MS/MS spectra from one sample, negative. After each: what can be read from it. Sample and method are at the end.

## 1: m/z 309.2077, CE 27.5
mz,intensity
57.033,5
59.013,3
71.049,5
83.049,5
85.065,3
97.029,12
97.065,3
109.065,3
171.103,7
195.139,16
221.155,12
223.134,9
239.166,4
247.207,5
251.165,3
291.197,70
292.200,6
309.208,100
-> Ion formula C18H29O4-; adduct and structure open. (p = 1.00).
Peaks:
- m/z 109.065 C7H9O-
- m/z 171.103 C9H15O3- loss of C9H14O
- m/z 195.139 C12H19O2- loss of C6H10O2
- m/z 221.155 C14H21O2- loss of C4H8O2
- m/z 223.134 C13H19O3- loss of C5H10O
- m/z 239.166 C14H23O3- loss of C4H6O
- m/z 247.207 C17H27O- loss of CH2O3
- m/z 251.165 C15H23O3- loss of C3H6O
- m/z 291.197 C18H27O3- loss of H2O
- m/z 309.208 precursor

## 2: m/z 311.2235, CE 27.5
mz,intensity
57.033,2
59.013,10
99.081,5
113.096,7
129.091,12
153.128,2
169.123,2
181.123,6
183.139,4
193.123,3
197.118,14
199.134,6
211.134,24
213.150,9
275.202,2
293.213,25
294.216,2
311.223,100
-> Ion formula C18H31O4-; adduct and structure open. (p = 1.00).
Peaks:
- m/z 99.081 C6H11O-
- m/z 113.096 C7H13O- loss of C11H18O3
- m/z 129.091 C7H13O2- loss of C11H18O2
- m/z 153.128 C10H17O- loss of C8H14O3
- m/z 169.123 C10H17O2- loss of C8H14O2
- m/z 181.123 C11H17O2- loss of C7H14O2
- m/z 183.139 C11H19O2- loss of C7H12O2
- m/z 193.123 C12H17O2- loss of C6H14O2
- m/z 197.118 C11H17O3- loss of C7H14O
- m/z 199.134 C11H19O3- loss of C7H12O
- m/z 211.134 C12H19O3- loss of C6H12O
- m/z 213.150 C12H21O3- loss of C6H10O
- m/z 275.202 C18H27O2- loss of 2 H2O
- m/z 293.213 C18H29O3- loss of H2O
- m/z 311.223 precursor

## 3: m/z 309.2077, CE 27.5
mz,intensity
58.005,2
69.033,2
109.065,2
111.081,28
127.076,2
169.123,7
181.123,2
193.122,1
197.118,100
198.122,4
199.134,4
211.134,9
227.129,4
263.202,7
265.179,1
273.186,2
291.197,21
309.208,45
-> Ion formula C18H29O4-; adduct and structure open. (p = 1.00).
Peaks:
- m/z 111.081 C7H11O- loss of C11H18O3
- m/z 169.123 C10H17O2- loss of C8H12O2
- m/z 197.118 C11H17O3- loss of C7H12O
- m/z 199.134 C11H19O3- loss of C7H10O
- m/z 211.134 C12H19O3- loss of C6H10O
- m/z 263.202 C17H27O2- loss of CH2O2
- m/z 291.197 C18H27O3- loss of H2O
- m/z 309.208 precursor

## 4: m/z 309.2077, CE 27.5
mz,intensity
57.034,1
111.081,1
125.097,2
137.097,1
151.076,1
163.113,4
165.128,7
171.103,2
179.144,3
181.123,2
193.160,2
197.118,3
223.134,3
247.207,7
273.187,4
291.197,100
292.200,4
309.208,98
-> Ion formula C18H29O4-; adduct and structure open. (p = 1.00).
Peaks:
- m/z 163.113 C11H15O- loss of C7H14O3
- m/z 165.128 C11H17O- loss of C7H12O3
- m/z 247.207 C17H27O- loss of CH2O3
- m/z 291.197 C18H27O3- loss of H2O
- m/z 309.208 precursor

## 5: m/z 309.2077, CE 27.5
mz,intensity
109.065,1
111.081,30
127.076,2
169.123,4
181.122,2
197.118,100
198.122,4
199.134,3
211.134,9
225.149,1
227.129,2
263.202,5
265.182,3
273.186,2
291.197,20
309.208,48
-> Ion formula C18H29O4-; adduct and structure open. (p = 1.00).
Peaks:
- m/z 111.081 C7H11O- loss of C11H18O3
- m/z 169.123 C10H17O2- loss of C8H12O2
- m/z 197.118 C11H17O3- loss of C7H12O
- m/z 211.134 C12H19O3- loss of C6H10O
- m/z 263.202 C17H27O2- loss of CH2O2
- m/z 291.197 C18H27O3- loss of H2O
- m/z 309.208 precursor

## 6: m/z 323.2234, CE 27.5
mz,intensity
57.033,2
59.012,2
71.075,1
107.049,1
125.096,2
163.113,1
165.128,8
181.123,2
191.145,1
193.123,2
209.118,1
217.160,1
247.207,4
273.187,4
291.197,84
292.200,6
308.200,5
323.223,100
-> C19H31O4-; most likely C19H32O4 as [M-H]-. No structure assigned. (p = 0.97).
Peaks:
- m/z 165.128 C11H17O- loss of C8H14O3
- m/z 247.207 C17H27O- loss of C2H4O3
- m/z 273.187 C18H25O2- loss of CH6O2
- m/z 291.197 C18H27O3- loss of CH4O
- m/z 323.223 precursor

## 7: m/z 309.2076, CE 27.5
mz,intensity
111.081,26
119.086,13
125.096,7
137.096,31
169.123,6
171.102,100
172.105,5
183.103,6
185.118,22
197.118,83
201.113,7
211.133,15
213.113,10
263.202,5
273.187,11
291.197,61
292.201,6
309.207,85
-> Ion formula C18H29O4-; adduct and structure open. (p = 1.00).
Peaks:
- m/z 137.096 C9H13O- loss of C9H16O3
- m/z 169.123 C10H17O2- loss of C8H12O2
- m/z 171.102 C9H15O3- loss of C9H14O
- m/z 183.103 C10H15O3- loss of C8H14O
- m/z 185.118 C10H17O3- loss of C8H12O
- m/z 197.118 C11H17O3- loss of C7H12O
- m/z 201.113 C10H17O4- loss of C8H12
- m/z 211.133 C12H19O3- loss of C6H10O
- m/z 213.113 C11H17O4- loss of C7H12
- m/z 263.202 C17H27O2- loss of CH2O2
- m/z 273.187 C18H25O2- loss of 2 H2O
- m/z 291.197 C18H27O3- loss of H2O
- m/z 309.207 precursor

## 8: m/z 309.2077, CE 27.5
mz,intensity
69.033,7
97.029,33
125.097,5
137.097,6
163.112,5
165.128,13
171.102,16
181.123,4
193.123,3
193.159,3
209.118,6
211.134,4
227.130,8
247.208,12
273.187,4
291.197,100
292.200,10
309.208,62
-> Ion formula C18H29O4-; adduct and structure open. (p = 1.00).
Peaks:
- m/z 125.097 C8H13O- loss of C10H16O3
- m/z 137.097 C9H13O- loss of C9H16O3
- m/z 163.112 C11H15O- loss of C7H14O3
- m/z 165.128 C11H17O- loss of C7H12O3
- m/z 171.102 C9H15O3- loss of C9H14O
- m/z 181.123 C11H17O2- loss of C7H12O2
- m/z 209.118 C12H17O3- loss of C6H12O
- m/z 211.134 C12H19O3- loss of C6H10O
- m/z 227.130 C12H19O4- loss of C6H10
- m/z 247.208 C17H27O- loss of CH2O3
- m/z 273.187 C18H25O2- loss of 2 H2O
- m/z 291.197 C18H27O3- loss of H2O
- m/z 309.208 precursor

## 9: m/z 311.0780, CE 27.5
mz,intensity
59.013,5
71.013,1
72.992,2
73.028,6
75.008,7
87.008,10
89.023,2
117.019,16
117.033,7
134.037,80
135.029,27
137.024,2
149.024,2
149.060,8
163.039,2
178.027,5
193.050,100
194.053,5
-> C14H15O8-; most likely C14H16O8 as [M-H]-. No structure assigned. Likely class: Cinnamic acids and derivatives. (p = 1.00).
Peaks:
- m/z 117.019 C4H5O4- loss of C10H10O4
- m/z 134.037 C8H6O2-•
- m/z 135.029 C4H7O5- loss of C10H8O3
- m/z 149.060 C9H9O2- loss of C5H6O6
- m/z 193.050 C10H9O4- loss of C4H6O4
Ranked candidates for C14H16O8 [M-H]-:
- COc1cc(C=CC(=O)OC(C(=O)O)C(O)CO)ccc1O (in silico) (9%)
- COc1cc(C=CC(=O)OC(CO)C(O)C(=O)O)ccc1O (in silico) (5%)
- COc1cc(C=CC(=O)OCC(O)C(O)C(=O)O)ccc1O (in silico) (3%)
- something else (83%)

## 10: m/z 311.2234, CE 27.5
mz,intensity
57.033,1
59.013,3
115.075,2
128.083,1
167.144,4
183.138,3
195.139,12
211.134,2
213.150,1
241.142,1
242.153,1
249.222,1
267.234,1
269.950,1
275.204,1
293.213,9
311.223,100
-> Ion formula C18H31O4-; adduct and structure open. (p = 1.00).
Peaks:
- m/z 167.144 C11H19O- loss of C7H12O3
- m/z 183.138 C11H19O2- loss of C7H12O2
- m/z 195.139 C12H19O2- loss of C6H12O2
- m/z 211.134 C12H19O3- loss of C6H12O
- m/z 213.150 C12H21O3- loss of C6H10O
- m/z 249.222 C17H29O- loss of CH2O3
- m/z 267.234 C17H31O2- loss of CO2
- m/z 293.213 C18H29O3- loss of H2O
- m/z 311.223 precursor

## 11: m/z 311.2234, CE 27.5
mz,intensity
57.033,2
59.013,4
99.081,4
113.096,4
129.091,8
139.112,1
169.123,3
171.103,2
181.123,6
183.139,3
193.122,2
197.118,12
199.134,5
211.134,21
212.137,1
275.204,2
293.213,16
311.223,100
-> Ion formula C18H31O4-; adduct and structure open. (p = 1.00).
Peaks:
- m/z 113.096 C7H13O- loss of C11H18O3
- m/z 129.091 C7H13O2- loss of C11H18O2
- m/z 169.123 C10H17O2- loss of C8H14O2
- m/z 171.103 C9H15O3- loss of C9H16O
- m/z 181.123 C11H17O2- loss of C7H14O2
- m/z 183.139 C11H19O2- loss of C7H12O2
- m/z 197.118 C11H17O3- loss of C7H14O
- m/z 199.134 C11H19O3- loss of C7H12O
- m/z 211.134 C12H19O3- loss of C6H12O
- m/z 293.213 C18H29O3- loss of H2O
- m/z 311.223 precursor

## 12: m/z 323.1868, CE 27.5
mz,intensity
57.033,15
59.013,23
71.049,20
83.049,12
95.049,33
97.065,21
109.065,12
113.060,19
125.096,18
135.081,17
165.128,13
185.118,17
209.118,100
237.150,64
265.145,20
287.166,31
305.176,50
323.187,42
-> Ion formula C18H27O5-; adduct and structure open. (p = 1.00).
Peaks:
- m/z 109.065 C7H9O-
- m/z 113.060 C6H9O2-
- m/z 125.096 C8H13O- loss of C10H14O4
- m/z 135.081 C9H11O- loss of C9H16O4
- m/z 165.128 C11H17O- loss of C7H10O4
- m/z 185.118 C10H17O3- loss of C8H10O2
- m/z 209.118 C12H17O3- loss of C6H10O2
- m/z 237.150 C14H21O3- loss of C4H6O2
- m/z 265.145 C15H21O4- loss of C3H6O
- m/z 287.166 C18H23O3- loss of 2 H2O
- m/z 305.176 C18H25O4- loss of H2O
- m/z 323.187 precursor

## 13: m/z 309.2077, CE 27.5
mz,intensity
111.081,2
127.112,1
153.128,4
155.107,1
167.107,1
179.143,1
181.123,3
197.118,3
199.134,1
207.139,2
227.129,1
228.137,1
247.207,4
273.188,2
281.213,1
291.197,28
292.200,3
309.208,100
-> Ion formula C18H29O4-; adduct and structure open. Likely class: Fatty Acyls. (p = 1.00).
Peaks:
- m/z 111.081 C7H11O- loss of C11H18O3
- m/z 153.128 C10H17O- loss of C8H12O3
- m/z 155.107 C9H15O2- loss of C9H14O2
- m/z 167.107 C10H15O2- loss of C8H14O2
- m/z 179.143 C12H19O- loss of C6H10O3
- m/z 181.123 C11H17O2- loss of C7H12O2
- m/z 197.118 C11H17O3- loss of C7H12O
- m/z 199.134 C11H19O3- loss of C7H10O
- m/z 207.139 C13H19O2- loss of C5H10O2
- m/z 247.207 C17H27O- loss of CH2O3
- m/z 281.213 C17H29O3- loss of CO
- m/z 291.197 C18H27O3- loss of H2O
- m/z 309.208 precursor

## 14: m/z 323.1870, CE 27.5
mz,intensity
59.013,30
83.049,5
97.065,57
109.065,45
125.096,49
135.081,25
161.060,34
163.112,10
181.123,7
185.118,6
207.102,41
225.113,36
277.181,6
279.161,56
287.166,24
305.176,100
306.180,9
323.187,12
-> Ion formula C18H27O5-; adduct and structure open. (p = 1.00).
Peaks:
- m/z 125.096 C8H13O- loss of C10H14O4
- m/z 135.081 C9H11O- loss of C9H16O4
- m/z 161.060 C10H9O2- loss of C8H18O3
- m/z 163.112 C11H15O- loss of C7H12O4
- m/z 181.123 C11H17O2- loss of C7H10O3
- m/z 185.118 C10H17O3- loss of C8H10O2
- m/z 207.102 C12H15O3- loss of C6H12O2
- m/z 225.113 C12H17O4- loss of C6H10O
- m/z 277.181 C17H25O3- loss of CH2O2
- m/z 279.161 C16H23O4- loss of C2H4O
- m/z 287.166 C18H23O3- loss of 2 H2O
- m/z 305.176 C18H25O4- loss of H2O
- m/z 323.187 precursor

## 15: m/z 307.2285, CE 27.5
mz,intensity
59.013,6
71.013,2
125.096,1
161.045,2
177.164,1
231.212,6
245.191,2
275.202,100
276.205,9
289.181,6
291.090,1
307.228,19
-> C19H31O3-; most likely C19H32O3 as [M-H]-. No structure assigned. Likely class: Fatty Acyls. (p = 0.98).
Peaks:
- m/z 231.212 C17H27- loss of C2H4O3
- m/z 275.202 C18H27O2- loss of CH4O
- m/z 307.228 precursor
Ranked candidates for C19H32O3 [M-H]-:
- 13-methoxyoctadeca-9,11,15-trienoic acid, CCC=CCC(C=CC=CCCCCCCCC(=O)O)OC (34%)
- CCCCCC=CC(C=CCC=CCCCCC(=O)O)OC (11%)
- 9-methoxyoctadeca-10,12,15-trienoic acid, CCC=CCC=CC=CC(CCCCCCCC(=O)O)OC (6%)
- something else (49%)

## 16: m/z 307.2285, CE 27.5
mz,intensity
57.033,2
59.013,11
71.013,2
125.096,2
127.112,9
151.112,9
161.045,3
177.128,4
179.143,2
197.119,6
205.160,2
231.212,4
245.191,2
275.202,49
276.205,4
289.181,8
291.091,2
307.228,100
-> C19H31O3-; most likely C19H32O3 as [M-H]-. No structure assigned. (p = 0.97).
Peaks:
- m/z 127.112 C8H15O- loss of C11H16O2
- m/z 151.112 C10H15O- loss of C9H16O2
- m/z 177.128 C12H17O- loss of C7H14O2
- m/z 197.119 C11H17O3- loss of C8H14
- m/z 231.212 C17H27- loss of C2H4O3
- m/z 245.191 C17H25O- loss of C2H6O2
- m/z 275.202 C18H27O2- loss of CH4O
- m/z 307.228 precursor

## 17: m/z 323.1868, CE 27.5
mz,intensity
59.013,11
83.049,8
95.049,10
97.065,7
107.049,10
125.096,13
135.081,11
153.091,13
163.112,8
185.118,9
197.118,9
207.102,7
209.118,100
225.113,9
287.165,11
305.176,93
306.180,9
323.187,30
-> Ion formula C18H27O5-; adduct and structure open. (p = 1.00).
Peaks:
- m/z 107.049 C7H7O-
- m/z 125.096 C8H13O- loss of C10H14O4
- m/z 135.081 C9H11O- loss of C9H16O4
- m/z 153.091 C9H13O2- loss of C9H14O3
- m/z 163.112 C11H15O- loss of C7H12O4
- m/z 185.118 C10H17O3- loss of C8H10O2
- m/z 197.118 C11H17O3- loss of C7H10O2
- m/z 207.102 C12H15O3- loss of C6H12O2
- m/z 209.118 C12H17O3- loss of C6H10O2
- m/z 225.113 C12H17O4- loss of C6H10O
- m/z 287.165 C18H23O3- loss of 2 H2O
- m/z 305.176 C18H25O4- loss of H2O
- m/z 323.187 precursor

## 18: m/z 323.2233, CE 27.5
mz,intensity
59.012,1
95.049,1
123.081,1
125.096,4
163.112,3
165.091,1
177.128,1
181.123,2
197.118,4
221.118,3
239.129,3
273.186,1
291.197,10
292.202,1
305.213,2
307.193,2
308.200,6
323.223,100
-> C19H31O4-; most likely C19H32O4 as [M-H]-. No structure assigned. (p = 0.99).
Peaks:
- m/z 123.081 C8H11O-
- m/z 125.096 C8H13O- loss of C11H18O3
- m/z 163.112 C11H15O- loss of C8H16O3
- m/z 165.091 C10H13O2- loss of C9H18O2
- m/z 177.128 C12H17O- loss of C7H14O3
- m/z 181.123 C11H17O2- loss of C8H14O2
- m/z 197.118 C11H17O3- loss of C8H14O
- m/z 221.118 C13H17O3- loss of C6H14O
- m/z 239.129 C13H19O4- loss of C6H12
- m/z 273.186 C18H25O2- loss of CH6O2
- m/z 291.197 C18H27O3- loss of CH4O
- m/z 305.213 C19H29O3- loss of H2O
- m/z 307.193 C18H27O4- loss of CH4
- m/z 308.200 C18H28O4-•
- m/z 323.223 precursor

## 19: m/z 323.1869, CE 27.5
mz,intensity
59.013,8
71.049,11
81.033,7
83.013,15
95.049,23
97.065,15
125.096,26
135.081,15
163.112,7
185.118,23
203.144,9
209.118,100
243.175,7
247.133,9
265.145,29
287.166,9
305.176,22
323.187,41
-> Ion formula C18H27O5-; adduct and structure open. (p = 1.00).
Peaks:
- m/z 125.096 C8H13O- loss of C10H14O4
- m/z 135.081 C9H11O- loss of C9H16O4
- m/z 163.112 C11H15O- loss of C7H12O4
- m/z 185.118 C10H17O3- loss of C8H10O2
- m/z 203.144 C14H19O- loss of C4H8O4
- m/z 209.118 C12H17O3- loss of C6H10O2
- m/z 243.175 C17H23O- loss of CH4O4
- m/z 247.133 C15H19O3- loss of C3H8O2
- m/z 265.145 C15H21O4- loss of C3H6O
- m/z 287.166 C18H23O3- loss of 2 H2O
- m/z 305.176 C18H25O4- loss of H2O
- m/z 323.187 precursor

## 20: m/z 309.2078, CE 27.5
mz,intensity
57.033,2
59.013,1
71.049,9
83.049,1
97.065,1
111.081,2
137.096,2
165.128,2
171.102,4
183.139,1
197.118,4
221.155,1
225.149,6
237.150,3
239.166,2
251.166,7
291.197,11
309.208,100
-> Ion formula C18H29O4-; adduct and structure open. (p = 1.00).
Peaks:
- m/z 137.096 C9H13O- loss of C9H16O3
- m/z 165.128 C11H17O- loss of C7H12O3
- m/z 171.102 C9H15O3- loss of C9H14O
- m/z 183.139 C11H19O2- loss of C7H10O2
- m/z 197.118 C11H17O3- loss of C7H12O
- m/z 221.155 C14H21O2- loss of C4H8O2
- m/z 225.149 C13H21O3- loss of C5H8O
- m/z 237.150 C14H21O3- loss of C4H8O
- m/z 239.166 C14H23O3- loss of C4H6O
- m/z 251.166 C15H23O3- loss of C3H6O
- m/z 291.197 C18H27O3- loss of H2O
- m/z 309.208 precursor

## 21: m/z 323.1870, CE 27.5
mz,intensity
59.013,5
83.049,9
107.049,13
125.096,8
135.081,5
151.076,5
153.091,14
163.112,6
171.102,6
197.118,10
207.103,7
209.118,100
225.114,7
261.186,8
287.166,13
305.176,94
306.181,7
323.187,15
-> Ion formula C18H27O5-; adduct and structure open. (p = 1.00).
Peaks:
- m/z 107.049 C7H7O-
- m/z 125.096 C8H13O- loss of C10H14O4
- m/z 135.081 C9H11O- loss of C9H16O4
- m/z 151.076 C9H11O2- loss of C9H16O3
- m/z 153.091 C9H13O2- loss of C9H14O3
- m/z 171.102 C9H15O3- loss of C9H12O2
- m/z 197.118 C11H17O3- loss of C7H10O2
- m/z 207.103 C12H15O3- loss of C6H12O2
- m/z 209.118 C12H17O3- loss of C6H10O2
- m/z 225.114 C12H17O4- loss of C6H10O
- m/z 261.186 C17H25O2- loss of CH2O3
- m/z 287.166 C18H23O3- loss of 2 H2O
- m/z 305.176 C18H25O4- loss of H2O
- m/z 323.187 precursor

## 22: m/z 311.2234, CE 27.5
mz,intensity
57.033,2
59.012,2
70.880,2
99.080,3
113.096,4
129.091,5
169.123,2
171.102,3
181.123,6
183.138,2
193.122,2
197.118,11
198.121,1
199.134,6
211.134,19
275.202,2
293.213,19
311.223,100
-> Ion formula C18H31O4-; adduct and structure open. (p = 1.00).
Peaks:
- m/z 113.096 C7H13O- loss of C11H18O3
- m/z 129.091 C7H13O2- loss of C11H18O2
- m/z 169.123 C10H17O2- loss of C8H14O2
- m/z 181.123 C11H17O2- loss of C7H14O2
- m/z 197.118 C11H17O3- loss of C7H14O
- m/z 199.134 C11H19O3- loss of C7H12O
- m/z 211.134 C12H19O3- loss of C6H12O
- m/z 275.202 C18H27O2- loss of 2 H2O
- m/z 293.213 C18H29O3- loss of H2O
- m/z 311.223 precursor

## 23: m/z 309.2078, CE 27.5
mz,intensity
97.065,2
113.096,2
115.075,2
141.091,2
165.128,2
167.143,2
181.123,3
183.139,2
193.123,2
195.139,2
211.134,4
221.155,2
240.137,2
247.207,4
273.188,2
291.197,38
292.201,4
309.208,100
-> Ion formula C18H29O4-; adduct and structure open. Likely class: Fatty Acyls. (p = 1.00).
Peaks:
- m/z 97.065 C6H9O-
- m/z 113.096 C7H13O- loss of C11H16O3
- m/z 141.091 C8H13O2- loss of C10H16O2
- m/z 165.128 C11H17O- loss of C7H12O3
- m/z 167.143 C11H19O- loss of C7H10O3
- m/z 181.123 C11H17O2- loss of C7H12O2
- m/z 183.139 C11H19O2- loss of C7H10O2
- m/z 193.123 C12H17O2- loss of C6H12O2
- m/z 195.139 C12H19O2- loss of C6H10O2
- m/z 211.134 C12H19O3- loss of C6H10O
- m/z 221.155 C14H21O2- loss of C4H8O2
- m/z 247.207 C17H27O- loss of CH2O3
- m/z 291.197 C18H27O3- loss of H2O
- m/z 309.208 precursor

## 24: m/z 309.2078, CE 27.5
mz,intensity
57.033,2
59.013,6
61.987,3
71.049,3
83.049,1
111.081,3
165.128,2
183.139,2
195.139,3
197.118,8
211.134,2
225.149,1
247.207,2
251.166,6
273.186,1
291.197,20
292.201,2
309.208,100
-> Ion formula C18H29O4-; adduct and structure open. (p = 0.99).
Peaks:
- m/z 111.081 C7H11O- loss of C11H18O3
- m/z 165.128 C11H17O- loss of C7H12O3
- m/z 183.139 C11H19O2- loss of C7H10O2
- m/z 195.139 C12H19O2- loss of C6H10O2
- m/z 197.118 C11H17O3- loss of C7H12O
- m/z 211.134 C12H19O3- loss of C6H10O
- m/z 225.149 C13H21O3- loss of C5H8O
- m/z 247.207 C17H27O- loss of CH2O3
- m/z 251.166 C15H23O3- loss of C3H6O
- m/z 273.186 C18H25O2- loss of 2 H2O
- m/z 291.197 C18H27O3- loss of H2O
- m/z 309.208 precursor

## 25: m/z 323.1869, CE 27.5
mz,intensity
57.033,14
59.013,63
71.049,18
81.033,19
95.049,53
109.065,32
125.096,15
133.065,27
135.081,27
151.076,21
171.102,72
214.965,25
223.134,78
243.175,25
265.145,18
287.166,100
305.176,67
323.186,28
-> Ion formula C18H27O5-; adduct and structure open. (p = 1.00).
Peaks:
- m/z 109.065 C7H9O-
- m/z 125.096 C8H13O- loss of C10H14O4
- m/z 133.065 C9H9O- loss of C9H18O4
- m/z 135.081 C9H11O- loss of C9H16O4
- m/z 151.076 C9H11O2- loss of C9H16O3
- m/z 171.102 C9H15O3- loss of C9H12O2
- m/z 223.134 C13H19O3- loss of C5H8O2
- m/z 243.175 C17H23O- loss of CH4O4
- m/z 265.145 C15H21O4- loss of C3H6O
- m/z 287.166 C18H23O3- loss of 2 H2O
- m/z 305.176 C18H25O4- loss of H2O
- m/z 323.186 precursor

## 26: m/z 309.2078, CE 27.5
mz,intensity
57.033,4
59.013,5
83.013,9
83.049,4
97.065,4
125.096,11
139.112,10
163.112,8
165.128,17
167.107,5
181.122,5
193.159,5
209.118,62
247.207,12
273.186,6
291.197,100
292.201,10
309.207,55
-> Ion formula C18H29O4-; adduct and structure open. Likely class: Fatty Acyls. (p = 1.00).
Peaks:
- m/z 125.096 C8H13O- loss of C10H16O3
- m/z 139.112 C9H15O- loss of C9H14O3
- m/z 163.112 C11H15O- loss of C7H14O3
- m/z 165.128 C11H17O- loss of C7H12O3
- m/z 167.107 C10H15O2- loss of C8H14O2
- m/z 193.159 C13H21O- loss of C5H8O3
- m/z 209.118 C12H17O3- loss of C6H12O
- m/z 247.207 C17H27O- loss of CH2O3
- m/z 273.186 C18H25O2- loss of 2 H2O
- m/z 291.197 C18H27O3- loss of H2O
- m/z 309.207 precursor

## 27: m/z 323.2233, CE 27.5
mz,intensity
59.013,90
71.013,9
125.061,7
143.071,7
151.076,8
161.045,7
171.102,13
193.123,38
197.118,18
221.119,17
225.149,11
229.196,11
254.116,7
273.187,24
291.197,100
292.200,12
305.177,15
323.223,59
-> C19H31O4-; most likely C19H32O4 as [M-H]-. No structure assigned. (p = 0.96).
Peaks:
- m/z 125.061 C7H9O2- loss of C12H22O2
- m/z 143.071 C7H11O3- loss of C12H20O
- m/z 151.076 C9H11O2- loss of C10H20O2
- m/z 171.102 C9H15O3- loss of C10H16O
- m/z 193.123 C12H17O2- loss of C7H14O2
- m/z 197.118 C11H17O3- loss of C8H14O
- m/z 221.119 C13H17O3- loss of C6H14O
- m/z 225.149 C13H21O3- loss of C6H10O
- m/z 229.196 C17H25- loss of C2H6O4
- m/z 273.187 C18H25O2- loss of CH6O2
- m/z 291.197 C18H27O3- loss of CH4O
- m/z 323.223 precursor
Ranked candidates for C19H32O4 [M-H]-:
- CCC=CCC(O)C=CC=CC(CCCCCCC(=O)O)OC (in silico) (11%)
- something else (89%)

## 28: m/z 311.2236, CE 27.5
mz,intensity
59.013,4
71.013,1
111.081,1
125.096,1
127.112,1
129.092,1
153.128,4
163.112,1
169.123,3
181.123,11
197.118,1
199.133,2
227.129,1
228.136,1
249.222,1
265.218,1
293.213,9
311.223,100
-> Ion formula C18H31O4-; adduct and structure open. Likely class: Fatty Acyls. (p = 1.00).
Peaks:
- m/z 111.081 C7H11O-
- m/z 125.096 C8H13O- loss of C10H18O3
- m/z 127.112 C8H15O- loss of C10H16O3
- m/z 129.092 C7H13O2- loss of C11H18O2
- m/z 153.128 C10H17O- loss of C8H14O3
- m/z 163.112 C11H15O- loss of C7H16O3
- m/z 169.123 C10H17O2- loss of C8H14O2
- m/z 181.123 C11H17O2- loss of C7H14O2
- m/z 197.118 C11H17O3- loss of C7H14O
- m/z 199.133 C11H19O3- loss of C7H12O
- m/z 227.129 C12H19O4- loss of C6H12
- m/z 249.222 C17H29O- loss of CH2O3
- m/z 265.218 C17H29O2- loss of CH2O2
- m/z 293.213 C18H29O3- loss of H2O
- m/z 311.223 precursor

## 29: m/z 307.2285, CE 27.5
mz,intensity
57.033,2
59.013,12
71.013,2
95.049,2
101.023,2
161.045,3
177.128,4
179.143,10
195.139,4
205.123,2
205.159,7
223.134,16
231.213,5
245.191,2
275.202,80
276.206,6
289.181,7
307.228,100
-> C19H31O3-; most likely C19H32O3 as [M-H]-. No structure assigned. Likely class: Fatty Acyls. (p = 0.95).
Peaks:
- m/z 177.128 C12H17O- loss of C7H14O2
- m/z 179.143 C12H19O- loss of C7H12O2
- m/z 195.139 C12H19O2- loss of C7H12O
- m/z 205.159 C14H21O- loss of C5H10O2
- m/z 223.134 C13H19O3- loss of C6H12
- m/z 231.213 C17H27- loss of C2H4O3
- m/z 275.202 C18H27O2- loss of CH4O
- m/z 307.228 precursor
Ranked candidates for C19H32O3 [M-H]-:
- 13-methoxyoctadeca-9,11,15-trienoic acid, CCC=CCC(C=CC=CCCCCCCCC(=O)O)OC (34%)
- CCCCCC=CC(C=CCC=CCCCCC(=O)O)OC (11%)
- 9-methoxyoctadeca-10,12,15-trienoic acid, CCC=CCC=CC=CC(CCCCCCCC(=O)O)OC (6%)
- something else (49%)
